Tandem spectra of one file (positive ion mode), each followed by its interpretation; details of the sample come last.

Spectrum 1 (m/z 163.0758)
105.034 | 439 "C7H5O+ (C3H6O lost)";
106.037 | 75;
163.076 | 999 "precursor"
ID: The ion is C10H11O2+. Estimated probability 1.00. It comes off at 362 s.
Structure candidates, most likely first: Allyl benzoate, C=CCOC(=O)c1ccccc1 as [M+H]+, p=37%; Benzoylacetone, CC(=O)CC(=O)c1ccccc1 as [M+H]+, p=11%; 3-hydroxypropyl benzoate, O=C(OCCCO)c1ccccc1 as [M+H-H2O]+, p=6%; none of these, p=46%

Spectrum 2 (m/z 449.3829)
85.101 | 57 "C6H13+";
89.061 | 289;
91.079 | 50;
97.050 | 38;
97.101 | 47 "C7H13+";
117.091 | 38 "C6H13O2+";
124.077 | 64;
132.896 | 37;
133.086 | 520;
134.086 | 41;
141.164 | 52 "C10H21+";
151.098 | 106 "C6H15O4+";
155.176 | 40;
177.114 | 130;
221.141 | 87;
239.149 | 719 "C10H23O6+";
240.151 | 107;
241.150 | 73;
257.279 | 49;
299.298 | 205 "C19H39O2+";
300.299 | 96;
343.319 | 125 "C21H43O3+";
345.314 | 40 "C24H41O+";
362.330 | 47;
387.342 | 41;
405.355 | 60 "C23H49O5+ (C2H4O lost)";
434.362 | 49;
449.383 | 999 "precursor"
ID: The ion is C25H53O6+. Likely class: Organooxygen compounds. Estimated probability 0.99. It comes off at 461 s.

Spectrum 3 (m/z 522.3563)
104.108 | 353 "C5H14NO+";
105.108 | 122;
111.045 | 101 "C6H7O2+";
149.097 | 113 "C10H13O+";
184.074 | 999;
185.071 | 113;
242.290 | 147;
246.106 | 118;
258.111 | 193;
259.114 | 105;
263.007 | 168;
293.232 | 105;
323.217 | 105;
349.238 | 155;
362.128 | 105;
365.120 | 210;
383.247 | 109;
461.406 | 105;
464.049 | 113;
496.569 | 109;
500.379 | 109;
504.356 | 180;
505.354 | 105;
506.281 | 122;
507.368 | 122;
508.367 | 101;
519.325 | 109;
522.359 | 823 "precursor"
ID: [M+H]+ of LPC 18:1, C26H52NO7P (rule-based lipid annotation). It comes off at 364 s.

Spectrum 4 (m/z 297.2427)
81.072 | 88 "C6H9+";
93.073 | 91;
95.090 | 91;
97.104 | 192;
99.072 | 83;
109.102 | 93 "C8H13+";
111.117 | 112 "C8H15+";
121.103 | 142 "C9H13+";
133.105 | 93;
137.098 | 83;
139.114 | 91;
141.110 | 104;
141.128 | 184 "C9H17O+";
150.140 | 88;
155.143 | 96 "C10H19O+";
169.159 | 142 "C11H21O+";
170.164 | 93;
181.158 | 163 "C12H21O+";
183.139 | 900 "C11H19O2+";
184.142 | 232;
233.230 | 112;
251.240 | 617 "C17H31O+ (CH2O2 lost)";
252.242 | 256;
262.224 | 144;
273.157 | 83;
279.234 | 999 "C18H31O2+ (H2O lost)";
280.238 | 166;
297.242 | 200 "precursor"
ID: The ion is C18H33O3+. Estimated probability 1.00. It comes off at 384 s.

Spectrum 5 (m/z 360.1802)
105.034 | 273 "C7H5O+";
106.041 | 51;
125.134 | 57 "C9H17+";
127.111 | 43 "C8H15O+";
163.005 | 53;
163.076 | 999 "C10H11O2+";
163.123 | 119;
164.079 | 213;
165.087 | 45;
165.123 | 34;
199.168 | 53;
203.179 | 40 "C15H23+";
213.041 | 49;
223.137 | 40;
256.154 | 47 "C13H22NO4+";
287.210 | 57;
296.285 | 36;
297.301 | 64;
299.061 | 49;
317.039 | 36;
327.287 | 38;
341.268 | 55;
341.312 | 45;
342.192 | 55;
345.156 | 45;
358.270 | 57;
358.352 | 47;
358.416 | 38
ID: The ion is C20H26NO5+. Estimated probability 0.91. It comes off at 356 s.

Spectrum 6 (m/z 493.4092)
89.059 | 388;
90.062 | 60;
97.099 | 74 "C7H13+";
107.070 | 89 "C4H11O3+";
125.153 | 58;
133.086 | 948;
141.165 | 94 "C10H21+";
157.129 | 63;
161.120 | 58;
177.111 | 434;
211.241 | 89 "C15H31+";
221.136 | 94;
239.150 | 96 "C10H23O6+";
251.038 | 65;
255.269 | 75 "C17H35O+";
265.161 | 74;
283.174 | 624 "C12H27O7+";
284.176 | 125;
299.248 | 75;
299.293 | 292 "C19H39O2+";
300.297 | 63;
307.117 | 92;
343.319 | 127 "C21H43O3+";
363.173 | 60;
449.383 | 101 "C25H53O6+ (C2H4O lost)";
450.393 | 68;
491.339 | 67;
493.407 | 999 "precursor"
ID: C27H57O7+; most likely C27H56O7 as [M+H]+. No structure assigned. Likely class: Organooxygen compounds. Estimated probability 0.95. It comes off at 459 s.
Structure candidates for C27H56O7 [M+H]+, most likely first: CCCCCCCCCCCCCCCOCCOCCOCCOCCOCCOCCO, p=45%; CC(C)CCCC(C)CCCC(C)CCOCCOCCOCCOCCOCCOCCO, p=4%; none of these, p=51%

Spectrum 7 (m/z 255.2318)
81.068 | 100;
97.063 | 164 "C6H9O+";
97.100 | 95 "C7H13+";
107.088 | 100;
109.098 | 167;
113.096 | 86 "C7H13O+";
115.080 | 95;
123.117 | 89 "C9H15+";
125.092 | 142;
135.116 | 136 "C10H15+";
139.146 | 83;
142.176 | 92;
143.106 | 106 "C8H15O2+";
149.135 | 206;
153.126 | 164 "C10H17O+";
157.158 | 83 "C10H21O+ (C6H10O lost)";
163.149 | 136;
167.141 | 83 "C11H19O+ (C5H12O lost)";
171.138 | 139 "C10H19O2+ (C6H12 lost)";
177.161 | 161;
195.168 | 95;
199.169 | 128 "C12H23O2+ (C4H8 lost)";
219.211 | 509 "C16H27+ (2 H2O lost)";
220.211 | 117;
237.190 | 147;
237.219 | 999 "C16H29O+ (H2O lost)";
238.230 | 156;
255.229 | 326 "precursor"
ID: The ion is C16H31O2+. Likely class: Lactones. Estimated probability 0.99. It comes off at 428 s.
Structure candidates for C16H30O2 [M+H]+, most likely first: 5-hexadecanolide, CCCCCCCCCCCC1CCCC(=O)O1, p=32%; none of these, p=68%

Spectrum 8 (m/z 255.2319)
95.087 | 101 "C7H11+";
107.087 | 132 "C8H11+";
109.103 | 74;
111.081 | 122 "C7H11O+";
111.117 | 92 "C8H15+";
115.075 | 162 "C6H11O2+";
121.101 | 99 "C9H13+";
125.095 | 133 "C8H13O+";
129.090 | 130 "C7H13O2+";
135.117 | 183 "C10H15+";
139.113 | 245 "C9H15O+";
149.132 | 124;
153.128 | 191 "C10H17O+";
154.127 | 70;
157.123 | 106 "C9H17O2+ (C7H14 lost)";
163.148 | 193;
167.142 | 166 "C11H19O+ (C5H12O lost)";
171.138 | 82 "C10H19O2+ (C6H12 lost)";
177.164 | 94 "C13H21+ (C3H10O2 lost)";
185.152 | 117 "C11H21O2+ (C5H10 lost)";
195.173 | 76 "C13H23O+ (C3H8O lost)";
199.169 | 131 "C12H23O2+ (C4H8 lost)";
213.184 | 83 "C13H25O2+ (C3H6 lost)";
219.211 | 698 "C16H27+ (2 H2O lost)";
220.214 | 179;
237.221 | 999 "C16H29O+ (H2O lost)";
238.225 | 187;
255.231 | 561 "precursor"
ID: The ion is C16H31O2+. Estimated probability 1.00. It comes off at 432 s.

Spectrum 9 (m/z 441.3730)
89.060 | 295;
95.085 | 175 "C7H11+";
107.088 | 180;
109.104 | 239;
111.081 | 488 "C7H11O+";
133.104 | 378;
135.118 | 295 "C10H15+";
137.127 | 175;
139.114 | 230;
149.133 | 180 "C11H17+";
163.150 | 506 "C12H19+";
175.146 | 585 "C13H19+";
177.166 | 313 "C13H21+";
195.173 | 226 "C13H23O+";
203.182 | 479 "C15H23+";
207.179 | 180;
215.184 | 281;
217.197 | 212 "C16H25+";
219.174 | 364 "C15H23O+";
221.193 | 226;
229.198 | 216 "C17H25+";
232.215 | 180;
233.195 | 309;
247.210 | 184;
301.253 | 304 "C21H33O+";
411.365 | 175 "C29H47O+ (CH2O lost)";
423.363 | 557 "C30H47O+ (H2O lost)";
441.373 | 999 "precursor"
ID: The ion is C30H49O2+. Estimated probability 0.99. It comes off at 395 s.

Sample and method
Species named by the depositors: Homo sapiens
Acquired on: maXis
Time: Week 11
Method: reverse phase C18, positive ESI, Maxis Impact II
Material: shirt swab
Title: Lululemon clothes study
